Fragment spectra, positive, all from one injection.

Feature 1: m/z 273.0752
273.075: 24 [precursor]
271.150: 10
220.882: 7
209.993: 6
201.860: 6
200.999: 5
193.054: 6
190.881: 5
186.030: 5
180.083: 5
172.954: 6
171.030: 5 [C7H7O5+ (C8H6 lost)]
169.085: 6
159.033: 6
157.017: 5
153.094: 5
153.020: 100 [C7H5O4+ (C8H8O lost)]
148.046: 5
147.043: 11
144.085: 5
136.929: 5
133.098: 5
132.971: 8
131.085: 6
124.047: 7
120.082: 5
105.067: 5
87.102: 7
Result: Composition C15H13O5+; not identified further. tR 230 s.

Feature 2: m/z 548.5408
546.310: 2
545.412: 2
531.326: 2
487.279: 4
417.327: 2
371.257: 2
293.300: 2
292.295: 4
282.276: 12
277.017: 2
266.286: 5 [C18H36N+]
265.274: 19
264.270: 100 [C18H34N+]
252.270: 14 [C17H34N+]
233.122: 2
224.085: 2
211.090: 2
185.075: 5
184.074: 16
153.094: 2
150.095: 2
121.106: 2
85.102: 2
83.937: 3
82.065: 3
81.074: 3
Result: Lipid: Cer 18:1;O2/18:0 (C36H71NO3, [M+H-H2O]+). tR 405 s.

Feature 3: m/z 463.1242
304.093: 11
303.087: 100 [C16H15O6+ (C6H8O5 lost)]
302.075: 3
301.072: 32 [C16H13O6+ (C6H10O5 lost)]
286.049: 2
285.075: 7 [C16H13O5+ (C6H10O6 lost)]
179.035: 10 [C9H7O4+]
178.058: 6
177.055: 53 [C10H9O3+]
175.078: 3
163.037: 2
154.022: 2
153.019: 38 [C7H5O4+]
151.075: 3
145.030: 4
Result: Composition C22H23O11+; not identified further. tR 179 s.

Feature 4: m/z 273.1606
273.161: 18 [precursor]
256.134: 68 [C16H18NO2+ (NH3 lost)]
240.101: 12
226.099: 10
225.141: 19
215.092: 11
214.135: 12 [C15H18O+•]
214.087: 21 [C13H12NO2+ (C3H9N lost)]
213.146: 10
213.079: 20 [C13H11NO2+•]
212.074: 9
201.079: 12 [C12H11NO2+•]
200.142: 31
196.113: 49 [C14H14N+ (C2H7NO2 lost)]
196.076: 28 [C13H10NO+ (C3H11NO lost)]
182.097: 10 [C13H12N+ (C3H9NO2 lost)]
181.092: 16
172.075: 11 [C11H10NO+ (C5H11NO lost)]
169.089: 14 [C12H11N+•]
168.080: 100 [C12H10N+ (C4H11NO2 lost)]
158.097: 13 [C11H12N+ (C5H9NO2 lost)]
158.059: 13
156.082: 17 [C11H10N+ (C5H11NO2 lost)]
146.061: 10 [C9H8NO+ (C7H13NO lost)]
144.082: 45 [C10H10N+ (C6H11NO2 lost)]
130.066: 38 [C9H8N+ (C7H13NO2 lost)]
129.072: 11
121.071: 10
Result: Ion C16H21N2O2+, likely [M+H]+ of C16H20N2O2; structure open. tR 171 s.
Possible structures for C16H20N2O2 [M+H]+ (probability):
- 0.24 CC(C)CC1NC(C(=O)O)Cc2c1[nH]c1ccccc21
- 0.06 CCCCC1NC(C(=O)O)Cc2c1[nH]c1ccccc21
- 0.04 CC(C)=CCc1[nH]c2ccccc2c1CC(N)C(=O)O
- 0.66 none of these

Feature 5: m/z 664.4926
626.181: 3
607.537: 5
525.497: 8
524.480: 31
523.473: 100 [C33H63O4+ (C2H8NO4P lost)]
523.366: 4
521.522: 3
520.502: 3
495.255: 6
478.302: 3
399.899: 5
367.171: 4
361.977: 3
359.041: 3
333.144: 3
299.260: 7 [C18H35O3+]
268.263: 13
242.851: 5
225.227: 3
184.073: 3
162.033: 3
137.135: 8
133.969: 4
133.931: 4
123.113: 5
111.116: 5 [C8H15+]
104.108: 3
95.087: 12 [C7H11+]
Result: Level 3: PE 30:0 | C35H70NO8P | [M+H]+. tR 383 s.

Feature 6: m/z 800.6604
783.657: 4
782.648: 6 [C46H88NO8+ (H2O lost)]
621.604: 6
620.598: 13 [C40H78NO3+ (C6H12O6 lost)]
604.599: 7
603.589: 11
602.587: 24 [C40H76NO2+ (C6H14O7 lost)]
591.589: 4
590.586: 7 [C39H76NO2+]
356.354: 6 [C22H46NO2+]
283.284: 4
282.281: 13 [C18H36NO+]
266.278: 2
265.272: 19
264.269: 100 [C18H34N+]
253.275: 3
252.269: 22 [C17H34N+]
247.240: 2
184.075: 14 [C9H12O4+•]
Result: Ion C46H90NO9+, likely [M+H]+ of C46H89NO9; structure open. tR 420 s.

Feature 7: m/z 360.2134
297.160: 3
269.088: 3
247.129: 14 [C10H19N2O5+ (C6H11NO lost)]
228.094: 3
227.103: 3
219.083: 3
218.921: 3
217.987: 3
214.164: 3
213.167: 5
212.092: 3
201.125: 4
199.180: 3
186.173: 6
185.165: 43 [C10H21N2O+ (C6H9NO5 lost)]
185.060: 4
183.144: 3
155.079: 3
148.060: 33 [C5H10NO4+]
147.081: 3
132.067: 5 [C5H10NO3+]
130.086: 3
130.050: 6 [C5H8NO3+]
113.027: 3
102.056: 8 [C4H8NO2+]
101.005: 3
87.102: 5
86.097: 100 [C5H12N+]
Result: Ion C16H30N3O6+, likely [M+H]+ of C16H29N3O6; structure open. tR 98 s.

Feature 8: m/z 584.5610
568.552: 9
567.555: 44
566.551: 76 [C36H72NO3+ (H2O lost)]
549.537: 8
548.542: 31 [C36H70NO2+ (2 H2O lost)]
341.318: 5
340.318: 9
324.299: 4
322.308: 5
316.321: 7 [C19H42NO2+]
299.313: 23
298.311: 100 [C19H40NO+]
283.266: 4 [C18H35O2+]
281.305: 13
280.300: 48 [C19H38N+]
269.266: 4
268.303: 6
268.263: 19 [C17H34NO+]
254.288: 4
251.243: 4
149.134: 5
137.132: 4
125.098: 4
111.122: 8
97.101: 4 [C7H13+]
95.087: 6 [C7H11+]
83.086: 4
81.070: 6 [C6H9+]
Result: Ion C36H74NO4+, likely [M+H]+ of C36H73NO4; structure open. Likely class: Sphingolipids. tR 387 s.

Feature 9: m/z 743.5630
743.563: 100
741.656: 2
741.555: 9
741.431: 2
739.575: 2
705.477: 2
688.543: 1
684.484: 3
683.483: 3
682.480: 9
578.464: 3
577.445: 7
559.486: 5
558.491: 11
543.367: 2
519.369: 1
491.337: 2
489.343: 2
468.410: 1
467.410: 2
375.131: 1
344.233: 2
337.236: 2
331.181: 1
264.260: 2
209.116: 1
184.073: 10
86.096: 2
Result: No annotation. tR 415 s.

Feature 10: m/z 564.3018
518.316: 14
406.220: 13
405.213: 68 [C20H29N4O5+ (C7H13NO3 lost)]
397.184: 8
320.124: 41 [C15H18N3O5+]
303.097: 15
292.128: 11
286.141: 23 [C12H20N3O5+]
275.104: 12 [C14H15N2O4+]
274.123: 8 [C19H16NO+]
265.007: 9
263.104: 23 [C13H15N2O4+]
261.173: 10 [C14H21N4O+]
258.145: 20 [C11H20N3O4+]
245.187: 12 [C12H25N2O3+]
240.137: 8
217.097: 13
211.184: 9
188.144: 21 [C13H18N+]
173.058: 16 [C9H7N3O+•]
171.112: 9
165.104: 10
143.119: 11 [C7H15N2O+]
132.101: 9
132.084: 13
121.084: 9
120.082: 100 [C8H10N+]
86.098: 88
Result: Ion C27H42N5O8+, likely [M+H]+ of C27H41N5O8; structure open. tR 168 s.

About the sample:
Organism: Bacteroides dorei
Instrument: maXis
Method: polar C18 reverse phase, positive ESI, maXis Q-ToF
Medium: fecal culture medium with bile salts
Material: bacterial culture
Time: 72 h anaerobic incubation
Extract: methanol
Strain: Bacteroides dorei CL02T00C15
Title: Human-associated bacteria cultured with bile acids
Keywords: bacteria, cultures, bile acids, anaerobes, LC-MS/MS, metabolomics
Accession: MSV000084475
